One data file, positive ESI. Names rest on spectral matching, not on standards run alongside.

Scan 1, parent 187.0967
79.055=0.14 [C6H7+ (C3H8O4 lost)] | 81.070=0.26 [C6H9+ (C3H6O4 lost)] | 95.086=0.43 [C7H11+ (C2H4O4 lost)] | 105.070=0.12 [C8H9+ (CH6O4 lost)] | 123.081=1.00 [C8H11O+ (CH2O2 + H2O lost)] | 124.084=0.11 | 125.096=0.11 [C8H13O+ (CH2O3 lost)] | 141.091=0.20 [C8H13O2+ (CH2O2 lost)] | 151.075=0.19 [C9H11O2+ (2 H2O lost)] | 153.091=0.15
Call: The ion is C9H15O4+. tR 126 s.

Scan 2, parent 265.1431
95.050=0.16 [C6H7O+ (C9H14O3 lost)] | 99.045=0.16 [C5H7O2+ (C10H14O2 lost)] | 111.044=0.31 [C6H7O2+ (C9H14O2 lost)] | 145.101=0.16 [C11H13+ (C4H8O4 lost)] | 147.080=0.19 [C10H11O+ (C5H10O3 lost)] | 149.023=0.34 [C8H5O3+ (C7H16O lost)] | 159.080=0.15 [C11H11O+ (C4H10O3 lost)] | 175.075=0.25 [C11H11O2+ (C4H10O2 lost)] | 193.086=0.39 [C11H13O3+ (C4H8O lost)] | 265.143=1.00 [C15H21O4+ precursor]
Call: The ion is C15H21O4+. tR 128 s.

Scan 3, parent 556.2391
89.060=0.08 [C4H9O2+] | 133.086=0.07 [C6H13O3+] | 167.070=0.24 [C9H11O3+] | 175.075=0.33 [C11H11O2+] | 181.086=0.28 [C10H13O3+] | 193.089=0.08 | 301.107=0.11 [C17H17O5+] | 329.138=0.17 [C19H21O5+] | 347.149=1.00 [C19H23O6+] | 348.152=0.26
Call: C26H38NO12+; most likely C26H34O12 as [M+NH4]+. No structure assigned. Likely class: 2-arylbenzofuran flavonoids. tR 130 s.

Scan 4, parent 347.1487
137.060=0.21 [C8H9O2+] | 147.044=0.28 [C9H7O2+] | 149.060=0.24 [C9H9O2+ (C10H14O4 lost)] | 167.070=0.66 [C9H11O3+ (C10H12O3 lost)] | 175.075=0.80 [C11H11O2+ (C8H12O4 lost)] | 181.086=0.67 [C10H13O3+ (C9H10O3 lost)] | 211.075=1.00 [C14H11O2+ (C5H12O4 lost)] | 212.079=0.20 | 253.086=0.20 [C16H13O3+ (C3H10O3 lost)] | 301.106=0.22 [C17H17O5+ (C2H6O lost)]
Call: The ion is C19H23O6+. tR 130 s.

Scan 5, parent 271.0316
92.050=0.14 [C6H6N+ from *c1ccc(N)cc1] | 108.045=0.29 [C6H6NO+ (C3H5N3OS2 lost)] | 110.060=0.03 | 116.028=0.03 [C3H6N3S+ (C6H5NO2S lost)] | 149.023=0.06 | 156.011=1.00 [C6H6NO2S+ from *S(=O)(=O)c1ccc(N)cc1] | 157.015=0.08 | 158.007=0.03 | 166.122=0.05 | 271.032=0.14 [C9H11N4O2S2+ precursor]
Call: Level 2: sulfamethizole | C9H10N4O2S2 | [M+H]+ | Cc1nnc(NS(=O)(=O)c2ccc(N)cc2)s1. Compound class: Benzenoids > Benzene and substituted derivatives. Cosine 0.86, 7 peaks. tR 131 s.

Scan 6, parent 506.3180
87.045=0.10 | 89.060=1.00 [C4H9O2+] | 101.061=0.17 | 133.086=0.90 [C6H13O3+] | 134.089=0.08 | 145.086=0.23 [C7H13O3+] | 177.112=0.16 [C8H17O4+] | 189.112=0.08 [C9H17O4+] | 311.127=0.08 | 489.290=0.22 [C21H45O12+ (NH3 lost)]
Call: C21H48NO12+; most likely C21H44O12 as [M+NH4]+. No structure assigned. tR 131 s.
Structure candidates for C21H44O12 [M+NH4]+, most likely first: 0.06 OCCOCCOCCOCCOCCOCC(O)COCCOCCOCCOCCO (in silico); 0.06 OCCOCCOCCOCCOCCOCCOCC(O)COCCOCCOCCO (in silico); 0.88 something else

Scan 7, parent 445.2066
111.044=0.15 [C6H7O2+] | 159.117=0.06 [C12H15+] | 175.075=0.11 [C11H11O2+] | 187.112=0.08 [C13H15O+] | 193.086=0.22 [C11H13O3+] | 199.111=0.08 [C14H15O+] | 217.122=0.08 [C14H17O2+] | 247.133=0.21 [C15H19O3+ (C6H14O7 lost)] | 265.143=1.00 [C15H21O4+ (C6H12O6 lost)] | 266.146=0.20
Call: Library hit: CC(C=CC1(O)C2(C)COC1(C)CC(OC1OC(CO)C(O)C(O)C1O)C2)=CC(=O)O; C21H32O10; [M+H]+. Stereochemistry is not determined. Class: Lipids and lipid-like molecules / Prenol lipids. tR 131 s.

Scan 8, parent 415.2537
87.045=0.06 [C4H7O2+] | 89.060=1.00 [C4H9O2+] | 90.063=0.05 | 133.086=0.60 [C6H13O3+] | 134.089=0.05 | 177.112=0.14 [C8H17O4+] | 216.123=0.07
Call: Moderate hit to Nonaethylene glycol, OCCOCCOCCOCCOCCOCCOCCOCCOCCO; C18H38O10 as [M+H]+. The formula is firmer than the structure. (Organooxygen compounds). tR 132 s.

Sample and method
Sample origin: Homo sapiens
Instrument: Q Exactive
Preparation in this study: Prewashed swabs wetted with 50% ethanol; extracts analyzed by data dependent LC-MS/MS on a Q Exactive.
Extract: 50% ethanol swab
Material: skin and surface swab
Dataset: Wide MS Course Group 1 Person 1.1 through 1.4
